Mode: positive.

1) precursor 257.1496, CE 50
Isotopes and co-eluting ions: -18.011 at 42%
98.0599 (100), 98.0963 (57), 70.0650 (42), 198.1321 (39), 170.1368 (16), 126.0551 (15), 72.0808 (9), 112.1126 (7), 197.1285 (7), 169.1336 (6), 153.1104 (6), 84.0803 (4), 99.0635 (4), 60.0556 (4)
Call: The ion is C12H21N2O4+. Likely class: Carboxylic acids and derivatives. Observed at 267 s.
Annotated peaks: 197.1285 C10H17N2O2+ (C2H4O2 lost) | 169.1336 C9H17N2O+ (C3H4O3 lost) | 126.0551 C6H8NO2+ | 112.1126 C7H14N+ | 98.0963 C6H12N+ | 98.0599 C5H8NO+ | 84.0803 C5H10N+ | 72.0808 C4H10N+ | 70.0650 C4H8N+
Chance of each structure for C12H20N2O4 [M+H]+: CCC(C)C(NC(=O)C1CCCN1C=O)C(=O)O (in silico): 0.06 | CC(C)CC(NC(=O)C1CCCN1C=O)C(=O)O (in silico): 0.04 | not listed: 0.90

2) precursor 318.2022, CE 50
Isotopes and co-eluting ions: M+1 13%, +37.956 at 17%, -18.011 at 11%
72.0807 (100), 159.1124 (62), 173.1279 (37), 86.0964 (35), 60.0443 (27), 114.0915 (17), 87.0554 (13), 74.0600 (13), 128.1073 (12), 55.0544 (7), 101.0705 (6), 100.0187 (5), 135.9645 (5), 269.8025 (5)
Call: Ion C14H28N3O5+, likely [M+H]+ of C14H27N3O5; structure open. Likely class: Carboxylic acids and derivatives. Observed at 268 s.
Annotated peaks: 173.1279 C8H17N2O2+ | 159.1124 C7H15N2O2+ | 128.1073 C7H14NO+ | 114.0915 C6H12NO+ | 101.0705 C4H9N2O+ | 87.0554 C3H7N2O+ | 86.0964 C5H12N+ | 74.0600 C3H8NO+ | 72.0807 C4H10N+ | 60.0443 C2H6NO+ | 55.0544 C4H7+
Chance of each structure for C14H27N3O5 [M+H]+: Ser-Val-Leu, CC(C)CC(NC(=O)C(NC(=O)C(N)CO)C(C)C)C(=O)O: 0.12 | Ser-Leu-Val, CC(C)CC(NC(=O)C(N)CO)C(=O)NC(C(=O)O)C(C)C: 0.06 | Ser-Val-Ile, CCC(C)C(NC(=O)C(NC(=O)C(N)CO)C(C)C)C(=O)O: 0.04 | not listed: 0.78

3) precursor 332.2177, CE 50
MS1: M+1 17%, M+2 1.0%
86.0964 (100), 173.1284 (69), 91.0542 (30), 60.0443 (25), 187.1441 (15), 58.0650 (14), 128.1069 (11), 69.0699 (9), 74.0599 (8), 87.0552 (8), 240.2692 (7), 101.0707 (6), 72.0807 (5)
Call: Ion C15H30N3O5+, likely [M+H]+ of C15H29N3O5; structure open. Likely class: Carboxylic acids and derivatives. Observed at 268 s.
Annotated peaks: 187.1441 C9H19N2O2+ | 173.1284 C8H17N2O2+ | 128.1069 C7H14NO+ | 101.0707 C4H9N2O+ | 91.0542 C7H7+ | 87.0552 C3H7N2O+ | 86.0964 C5H12N+ | 74.0599 C3H8NO+ | 72.0807 C4H10N+ | 69.0699 C5H9+ | 60.0443 C2H6NO+ | 58.0650 C3H8N+

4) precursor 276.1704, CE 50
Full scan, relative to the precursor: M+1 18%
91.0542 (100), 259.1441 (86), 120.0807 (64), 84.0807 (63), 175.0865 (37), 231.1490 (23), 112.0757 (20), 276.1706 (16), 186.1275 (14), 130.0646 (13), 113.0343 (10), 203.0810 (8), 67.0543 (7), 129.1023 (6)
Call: Ion C15H22N3O2+, likely [M+H]+ of C15H21N3O2; structure open. Likely class: Carboxylic acids and derivatives. Observed at 268 s.
Annotated peaks: 276.1706 C15H22N3O2+ (precursor) | 259.1441 C15H19N2O2+ (NH3 lost) | 231.1490 C14H19N2O+ (CH3NO lost) | 203.0810 C11H11N2O2+ (C4H11N lost) | 186.1275 C13H16N+ (C2H6N2O2 lost) | 175.0865 C10H11N2O+ | 130.0646 C9H8N+ | 129.1023 C6H13N2O+ | 120.0807 C8H10N+ | 113.0343 C4H5N2O2+ | 112.0757 C6H10NO+ | 91.0542 C7H7+ | 84.0807 C5H10N+ | 67.0543 C5H7+
Chance of each structure for C15H21N3O2 [M+H]+: 3-(4-aminobutyl)-6-benzylpiperazine-2,5-dione, NCCCCC1NC(=O)C(Cc2ccccc2)NC1=O: 0.17 | CC(C)(N)CC1NC(=O)C(Cc2ccccc2)NC1=O (in silico): 0.05 | not listed: 0.78

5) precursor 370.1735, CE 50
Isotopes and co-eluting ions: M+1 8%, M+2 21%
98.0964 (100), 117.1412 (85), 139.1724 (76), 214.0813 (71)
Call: Ion C15H29KN3O5+, likely [M+K]+ of C15H29N3O5; structure open. Likely class: Carboxylic acids and derivatives. Another ion of the same compound would help confirm this. Observed at 268 s.
Annotated peaks: 214.0813 C8H12N3O4+ | 98.0964 C6H12N+

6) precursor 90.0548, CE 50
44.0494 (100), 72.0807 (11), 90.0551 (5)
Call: The ion is C3H8NO2+. Likely class: Carboxylic acids and derivatives. May be an in-source fragment. Observed at 268 s.
Annotated peaks: 90.0551 C3H8NO2+ (precursor) | 44.0494 C2H6N+ (CH2O2 lost)

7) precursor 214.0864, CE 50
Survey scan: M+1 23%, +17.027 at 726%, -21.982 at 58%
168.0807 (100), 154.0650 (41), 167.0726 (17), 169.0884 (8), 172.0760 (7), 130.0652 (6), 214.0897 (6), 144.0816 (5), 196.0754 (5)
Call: Ion C13H12NO2+, likely [M+H]+ of C13H11NO2; structure open. Observed at 269 s.
Annotated peaks: 196.0754 C13H10NO+ (H2O lost) | 172.0760 C11H10NO+ (C2H2O lost) | 168.0807 C12H10N+ (CH2O2 lost) | 167.0726 C12H9N+• | 154.0650 C11H8N+ (C2H4O2 lost) | 144.0816 C10H10N+ (C3H2O2 lost) | 130.0652 C9H8N+ (C4H4O2 lost)
Chance of each structure for C13H11NO2 [M+H]+: 5-(1H-indol-3-yl)penta-2,4-dienoic acid, O=C(O)C=CC=Cc1c[nH]c2ccccc12: 0.07 | 2-(3H-pyrrolo[1,2-a]indol-3-yl)acetic acid, O=C(O)CC1C=Cn2c1cc1ccccc12: 0.05 | not listed: 0.88

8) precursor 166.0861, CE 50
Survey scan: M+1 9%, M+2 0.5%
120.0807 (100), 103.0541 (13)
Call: [M+H]+ of Phenylalanine (C9H11NO2); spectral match. NC(Cc1ccccc1)C(=O)O. Belongs to Organic acids and derivatives / Carboxylic acids and derivatives. Observed at 269 s.
Annotated peaks: 120.0807 C8H10N+ (CH2O2 lost) | 103.0541 C8H7+ (CH5NO2 lost)

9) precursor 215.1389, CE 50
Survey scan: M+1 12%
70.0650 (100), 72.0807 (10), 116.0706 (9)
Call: Putatively H-Pro-Val-OH (C10H18N2O3, [M+H]+): CC(C)C(NC(=O)C1CCCN1)C(=O)O. Belongs to Organic acids and derivatives > Carboxylic acids and derivatives. Observed at 269 s.
Annotated peaks: 116.0706 C5H10NO2+ (*NC(C(=O)O)C(C)C) | 72.0807 C4H10N+ valine immonium | 70.0650 C4H8N+ pyrrolinium (proline/pyrrolidine immonium)

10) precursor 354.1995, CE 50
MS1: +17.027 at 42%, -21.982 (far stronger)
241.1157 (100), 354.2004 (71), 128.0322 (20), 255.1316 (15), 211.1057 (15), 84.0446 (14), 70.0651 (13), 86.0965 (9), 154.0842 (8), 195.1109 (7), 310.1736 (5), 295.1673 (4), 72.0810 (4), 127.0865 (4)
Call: Ion C15H29N3NaO5+, likely [M+Na]+ of C15H29N3O5; structure open. Observed at 269 s.
Annotated peaks: 354.2004 C15H29N3NaO5+ (precursor) | 310.1736 C13H25N3NaO4+ (C2H4O lost) | 255.1316 C10H20N2NaO4+ (C5H9NO lost) | 241.1157 C9H18N2NaO4+ | 211.1057 C8H16N2NaO3+ | 195.1109 C8H16N2NaO2+ | 154.0842 C6H13NNaO2+ | 128.0322 C3H7NNaO3+ | 127.0865 C6H11N2O+ | 86.0965 C5H12N+ | 84.0446 C4H6NO+ | 72.0810 C4H10N+ | 70.0651 C4H8N+
Chance of each structure for C15H29N3O5 [M+Na]+: Ile-Ser-Ile, CCC(C)C(N)C(=O)NC(CO)C(=O)NC(C(=O)O)C(C)CC: 0.12 | not listed: 0.88

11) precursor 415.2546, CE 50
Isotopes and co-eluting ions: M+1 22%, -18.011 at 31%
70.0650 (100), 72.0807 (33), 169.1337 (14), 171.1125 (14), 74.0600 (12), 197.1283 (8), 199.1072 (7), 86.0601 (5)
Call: Ion C19H35N4O6+, likely [M+H]+ of C19H34N4O6; structure open. Likely class: Polypeptides. Observed at 269 s.
Annotated peaks: 199.1072 C9H15N2O3+ | 197.1283 C10H17N2O2+ | 171.1125 C8H15N2O2+ | 169.1337 C9H17N2O+ | 86.0601 C4H8NO+ | 74.0600 C3H8NO+ | 72.0807 C4H10N+ | 70.0650 C4H8N+
Chance of each structure for C19H34N4O6 [M+H]+: CC(C)C(NC(=O)C(NC(=O)C1CCCN1C(=O)C(N)C(C)O)C(C)C)C(=O)O (in silico): 0.21 | not listed: 0.79

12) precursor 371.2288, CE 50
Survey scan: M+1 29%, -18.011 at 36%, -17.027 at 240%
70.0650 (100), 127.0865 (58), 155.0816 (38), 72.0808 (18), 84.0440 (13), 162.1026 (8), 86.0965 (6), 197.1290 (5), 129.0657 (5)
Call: Ion C17H31N4O5+, likely [M+H]+ of C17H30N4O5; structure open. Likely class: Polypeptides. Observed at 269 s.
Annotated peaks: 197.1290 C10H17N2O2+ | 162.1026 C9H12N3+ | 155.0816 C7H11N2O2+ | 129.0657 C5H9N2O2+ | 127.0865 C6H11N2O+ | 86.0965 C5H12N+ | 84.0440 C4H6NO+ | 72.0808 C4H10N+ | 70.0650 C4H8N+
Chance of each structure for C17H30N4O5 [M+H]+: CC(C)C(NC(=O)C(NC(=O)C1CCCN1C(=O)CN)C(C)C)C(=O)O (in silico): 0.22 | not listed: 0.78

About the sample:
Organism or sample type: Escherichia coli
MS platform: Thermo Orbitrap Exploris 240
This injection: dose: 4x MIC; strain: clinical isolate; time: 2 h; material: culture supernatant
Title: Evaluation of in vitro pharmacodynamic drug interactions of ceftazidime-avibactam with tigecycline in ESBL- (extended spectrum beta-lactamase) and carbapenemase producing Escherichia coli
